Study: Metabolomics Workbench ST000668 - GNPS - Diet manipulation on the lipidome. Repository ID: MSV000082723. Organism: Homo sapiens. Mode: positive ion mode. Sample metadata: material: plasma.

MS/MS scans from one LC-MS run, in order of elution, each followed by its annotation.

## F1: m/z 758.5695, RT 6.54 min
m/z 86.0975; 19 (C5H12N+) / 124.9997; 46 (C2H6O4P+) / 184.0725; 465 (C5H15NO4P+) / 184.8589; 45 / 184.9583; 42 / 185.0637; 43 / 185.1661; 35 / 186.2334; 16 / 186.9987; 13 / 188.1182; 12 / 478.3263; 14 / 496.3374; 48 (C24H51NO7P+) / 502.3256; 20 (C26H49NO6P+) / 575.5002; 21 (C37H67O4+) / 756.1397; 133 / 758.5610; 1000 (C42H81NO8P+ (precursor)).
Interpretation: phosphatidylcholine; PC 34:2; C42H80NO8P; [M+H]+.

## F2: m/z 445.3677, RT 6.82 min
m/z 69.0712; 14 / 123.1164; 14 (C9H15+) / 135.1165; 24 (C10H15+) / 137.0588; 15 (C8H9O2+) / 139.0746; 174 (C8H11O2+) / 149.1320; 32 (C11H17+) / 151.0748; 21 (C9H11O2+) / 163.1474; 37 (C12H19+) / 165.0534; 33 (C9H9O3+) / 165.0900; 45 (C10H13O2+) / 177.1624; 13 (C13H21+) / 193.0848; 45 (C11H13O3+) / 217.1215; 21 (C14H17O2+) / 221.1170; 21 (C13H17O3+) / 231.1370; 17 (C15H19O2+) / 289.2881; 107 (C21H37+) / 307.2986; 152 (C21H39O+) / 399.3597; 18 (C28H47O+ (CH2O2 lost)) / 409.3455; 17 (C29H45O+ (2 H2O lost)) / 417.3709; 83 (C28H49O2+ (CO lost)) / 427.3557; 81 (C29H47O2+ (H2O lost)) / 445.3660; 1000 (C29H49O3+ (precursor)).
Interpretation: The ion is C29H49O3+.

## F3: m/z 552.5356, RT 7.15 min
m/z 252.2686; 131 (C17H34N+) / 264.2684; 1000 (C18H34N+) / 270.2789; 27 / 282.2794; 205 (C18H36NO+) / 504.5131; 54 (C34H66NO+ (CH4O2 lost)) / 516.5130; 191 (C35H66NO+ (2 H2O lost)) / 534.5220; 999 (C35H68NO2+ (H2O lost)) / 552.5338; 249 (C35H70NO3+ (precursor)).
Interpretation: [M+H]+ of Cer 18:1;O2/17:0, C35H69NO3 (rule-based lipid annotation). Double-bond positions are not determined.

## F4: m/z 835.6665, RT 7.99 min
m/z 184.0727; 5 / 626.5831; 16 / 652.5985; 95 / 750.5751; 39 (C42H82NNaO6P+ (C5H11N lost)) / 776.5912; 173 (C44H84NNaO6P+ (C3H9N lost)) / 787.6688; 11 / 809.5803; 6 / 809.6495; 146 / 819.6890; 57 / 835.6642; 1000 (C47H93N2NaO6P+ (precursor)).
Interpretation: Likely formula C47H93N2O6P ([M+Na]+, ion C47H93N2NaO6P+). Class: Sphingolipids.

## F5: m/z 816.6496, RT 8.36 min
m/z 184.0726; 635 (C5H15NO4P+) / 185.0758; 71 / 186.0769; 32 / 351.2142; 34 / 369.3495; 69 (C27H45+) / 370.3524; 23 / 517.3859; 70 / 519.4030; 56 / 543.4023; 42 (C27H60O8P+) / 545.4208; 22 / 575.4998; 30 / 601.5172; 22 / 719.5559; 1000 (C40H80O8P+ (C6H11N lost)) / 742.5441; 172 / 742.6311; 399 / 758.5656; 57 (C42H81NO8P+ (C4H10 lost)) / 798.6875; 27 / 799.6385; 110.
Interpretation: [M+H]+ of PC 38:1, C46H90NO8P (rule-based lipid annotation). Sum composition; the individual chains are not resolved.

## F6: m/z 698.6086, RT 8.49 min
m/z 147.1165; 26 / 161.1324; 32 / 243.2100; 24 / 264.2679; 55 (C18H34N+) / 277.2156; 36 / 295.2267; 124 (C18H31O3+) / 369.3503; 1000 (C27H45+) / 604.5995; 37 / 630.6154; 125 / 648.6243; 26 / 663.5679; 161 (C45H75O3+ (H2O + NH3 lost)) / 698.6041; 621 (C45H80NO4+ (precursor)).
Interpretation: Likely formula C45H76O4 ([M+NH4]+, ion C45H80NO4+). Class: Steroids and steroid derivatives.

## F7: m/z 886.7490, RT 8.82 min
m/z 184.0732; 81 / 571.4714; 36 / 573.4852; 52 (C37H65O4+) / 575.5030; 25 / 595.4706; 46 / 597.4855; 59 (C39H65O4+) / 739.6287; 39 / 760.5779; 40 / 786.5980; 122 / 829.7123; 417 (C52H95NO6+•) / 833.6920; 27 / 851.7107; 1000 (C55H95O6+ (H2O + NH3 lost)) / 886.7461; 428 (C55H100NO7+ (precursor)).
Interpretation: The ion is C55H100NO7+. Class: Glycerolipids.

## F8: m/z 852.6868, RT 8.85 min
m/z 184.0730; 159 (C5H15NO4P+) / 333.2037; 12 (C20H29O4+) / 369.3499; 61 (C27H45+) / 370.3539; 12 / 371.3571; 9 / 598.4871; 7 / 701.5460; 247 (C40H78O7P+) / 724.6221; 300 / 810.5967; 208 / 849.9551; 7 / 852.6905; 1000 (C50H95NO7P+ (precursor)).
Interpretation: Level 3: PC O-42:4 | C50H94NO7P | [M+H]+. Only the total of carbons and double bonds is known.

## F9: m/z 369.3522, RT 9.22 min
m/z 81.0711; 32 / 95.0865; 34 (C7H11+) / 109.1013; 32 (C8H13+) / 119.0859; 26 (C9H11+) / 121.1009; 24 (C9H13+) / 123.1166; 24 (C9H15+) / 133.1012; 33 (C10H13+) / 135.1170; 63 (C10H15+) / 147.1169; 111 (C11H15+) / 149.1322; 38 (C11H17+) / 161.1324; 109 (C12H17+) / 175.1477; 50 (C13H19+) / 189.1631; 29 (C14H21+) / 203.1790; 25 (C15H23+) / 215.1792; 37 (C16H23+) / 233.2258; 23 (C17H29+) / 243.2110; 39 (C18H27+) / 257.2258; 26 (C19H29+) / 259.2420; 30 (C19H31+) / 287.2726; 28 (C21H35+ (C6H10 lost)) / 303.2302; 29 / 369.3516; 1000 (C27H45+ (precursor)).
Interpretation: The ion is C27H45+. Class: Steroids and steroid derivatives.

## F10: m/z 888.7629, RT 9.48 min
m/z 277.2165; 112 (C18H29O2+) / 577.5181; 258 (C37H69O4+) / 589.4816; 286 (C37H65O5+) / 615.4969; 455 (C39H67O5+) / 687.5618; 22 / 853.7256; 31 / 871.7345; 1000 (C55H99O7+ (NH3 lost)) / 888.7623; 453 (C55H102NO7+ (precursor)).
Interpretation: Likely formula C55H98O7 ([M+NH4]+, ion C55H102NO7+). Class: Glycerolipids.

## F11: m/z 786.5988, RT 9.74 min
m/z 184.0728; 373 (C5H15NO4P+) / 277.2159; 13 / 295.2279; 42 (C18H31O3+) / 369.3512; 435 (C27H45+) / 436.3449; 11 / 515.4138; 25 / 663.4525; 17 / 663.5665; 102 (C38H80O6P+) / 680.5983; 101 / 725.5209; 11 / 784.5797; 503 / 786.5980; 1000 (C44H85NO8P+ (precursor)).
Interpretation: PC 36:2, C44H84NO8P, [M+H]+; phosphatidylcholine by its class-specific fragments. Only the total of carbons and double bonds is known.

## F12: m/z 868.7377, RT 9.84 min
m/z 261.2201; 12 (C18H29O+) / 337.2719; 7 / 545.4551; 6 / 547.4714; 10 / 569.4536; 18 (C37H61O4+) / 571.4707; 164 (C37H63O4+) / 573.4867; 188 (C37H65O4+) / 575.4981; 13 / 595.4701; 24 (C39H63O4+) / 597.4863; 134 (C39H65O4+) / 599.5005; 40 (C39H67O4+) / 601.5166; 10 / 760.5790; 28 / 804.7013; 23 (C50H94NO6+ (C5H4 lost)) / 833.6976; 14 (C55H93O5+ (H2O + NH3 lost)) / 847.6760; 262 / 851.7104; 132 (C55H95O6+ (NH3 lost)) / 865.9593; 8 / 868.7342; 1000 (C55H98NO6+ (precursor)).
Interpretation: [M+NH4]+ of TG 52:6, C55H94O6 (rule-based lipid annotation).

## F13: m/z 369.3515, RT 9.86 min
m/z 67.0559; 40 / 81.0713; 57 / 83.0885; 53 / 109.1034; 57 / 119.0865; 96 (C9H11+) / 121.1010; 55 (C9H13+) / 123.1183; 127 / 133.1010; 160 (C10H13+) / 135.1150; 260 / 137.1373; 48 / 147.1172; 319 (C11H15+) / 149.1322; 114 (C11H17+) / 161.1332; 154 (C12H17+) / 163.1488; 47 (C12H19+) / 165.1616; 57 / 175.1472; 152 (C13H19+) / 189.1610; 58 / 215.1775; 92 / 231.2052; 48 / 243.2084; 74 / 259.2401; 59 (C19H31+) / 369.3503; 1000 (C27H45+ (precursor)).
Interpretation: The ion is C27H45+. Class: Steroids and steroid derivatives. Possibly formed in the source.

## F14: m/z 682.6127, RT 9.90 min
m/z 161.1323; 22 / 297.2419; 46 (C18H33O3+) / 367.3361; 180 (C27H43+) / 369.3518; 1000 (C27H45+) / 370.3556; 22 / 385.3462; 89 (C27H45O+) / 665.5839; 71 (C45H77O3+ (NH3 lost)) / 682.6129; 435 (C45H80NO3+ (precursor)).
Interpretation: The ion is C45H80NO3+. Class: Steroids and steroid derivatives.

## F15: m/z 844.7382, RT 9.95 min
m/z 263.2368; 16 / 545.4555; 140 (C35H61O4+) / 547.4701; 650 (C35H63O4+) / 549.4869; 78 (C35H65O4+) / 571.4702; 26 / 573.4866; 217 (C37H65O4+) / 575.5013; 13 / 599.5020; 395 (C39H67O4+) / 601.5170; 85 (C39H69O4+) / 809.6992; 23 / 823.6750; 182 / 827.7111; 219 (C53H95O6+ (NH3 lost)) / 833.7260; 26 / 842.0250; 17 / 844.7341; 1000 (C53H98NO6+ (precursor)).
Interpretation: Lipid: TG 50:4 (C53H94O6, [M+NH4]+).

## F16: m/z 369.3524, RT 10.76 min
m/z 81.0714; 26 / 95.0867; 29 / 109.1020; 27 (C8H13+) / 119.0860; 26 (C9H11+) / 121.1014; 22 (C9H13+) / 133.1014; 32 (C10H13+) / 135.1171; 63 (C10H15+) / 147.1170; 113 (C11H15+) / 149.1323; 41 (C11H17+) / 161.1326; 120 (C12H17+) / 175.1480; 51 (C13H19+) / 189.1638; 28 (C14H21+) / 201.1637; 21 (C15H21+) / 203.1794; 28 (C15H23+) / 215.1789; 38 (C16H23+) / 233.2266; 26 (C17H29+) / 243.2107; 40 (C18H27+) / 257.2259; 28 (C19H29+) / 259.2419; 35 (C19H31+) / 273.2572; 22 (C20H33+ (C7H12 lost)) / 287.2728; 29 (C21H35+ (C6H10 lost)) / 369.3515; 1000 (C27H45+ (precursor)).
Interpretation: The ion is C27H45+. Class: Steroids and steroid derivatives.

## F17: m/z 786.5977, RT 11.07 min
m/z 149.0234; 242 (C8H5O3+) / 167.0343; 36 (C8H7O4+) / 184.0730; 309 (C5H15NO4P+) / 185.0761; 9 / 191.0701; 13 (C11H11O3+) / 209.0811; 18 (C11H13O4+) / 279.1585; 35 (C16H23O4+) / 391.2830; 102 (C24H39O4+) / 784.0786; 6 / 786.5953; 1000 (C44H85NO8P+ (precursor)).
Interpretation: Fragments are those of a phosphatidylcholine. Mass fits PC 36:2, C44H84NO8P, as [M+H]+.

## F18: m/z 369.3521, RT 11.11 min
m/z 81.0714; 44 / 95.0867; 48 / 109.1018; 42 (C8H13+) / 119.0858; 39 (C9H11+) / 121.1012; 32 (C9H13+) / 123.1167; 26 (C9H15+) / 133.1010; 46 (C10H13+) / 135.1170; 87 (C10H15+) / 147.1169; 141 (C11H15+) / 149.1323; 53 (C11H17+) / 161.1325; 143 (C12H17+) / 175.1478; 60 (C13H19+) / 189.1637; 30 (C14H21+) / 201.1634; 23 (C15H21+) / 203.1793; 29 (C15H23+) / 215.1793; 45 (C16H23+) / 233.2263; 24 (C17H29+) / 243.2103; 38 (C18H27+) / 257.2258; 27 (C19H29+) / 259.2420; 33 (C19H31+) / 287.2733; 27 (C21H35+ (C6H10 lost)) / 369.3518; 1000 (C27H45+ (precursor)).
Interpretation: The ion is C27H45+. Class: Steroids and steroid derivatives.

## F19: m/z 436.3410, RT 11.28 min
m/z 71.0874; 27 / 149.0226; 1000 (C8H5O3+) / 167.0330; 200 (C8H7O4+) / 191.0694; 66 (C11H11O3+) / 209.0796; 75 (C11H13O4+) / 279.1584; 129 (C16H23O4+) / 391.2833; 729 (C24H39O4+ (C2H7N lost)) / 419.3145; 51 (C26H43O4+ (NH3 lost)) / 436.3407; 850 (C26H46NO4+ (precursor)).
Interpretation: Likely formula C26H42O4 ([M+NH4]+, ion C26H46NO4+). Class: Benzene and substituted derivatives.

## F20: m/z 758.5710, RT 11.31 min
m/z 147.1163; 34 (C11H15+) / 161.1335; 25 / 184.0722; 410 (C5H15NO4P+) / 219.2109; 16 / 233.2212; 14 / 243.2124; 14 / 247.2414; 13 / 257.2238; 14 / 369.3507; 670 (C27H45+) / 391.2847; 22 / 401.3271; 15 / 413.2664; 40 / 417.3672; 14 / 427.3612; 19 / 429.3707; 366 (C29H49O2+) / 445.3684; 125 (C29H49O3+) / 461.2934; 17 / 475.2984; 23 / 478.3869; 320 (C29H52NO4+) / 492.4039; 143 (C30H54NO4+) / 666.6134; 169 / 758.5627; 1000 (C42H81NO8P+ (precursor)).
Interpretation: Level 3: PC 34:2 | C42H80NO8P | [M+H]+. Only the total of carbons and double bonds is known.
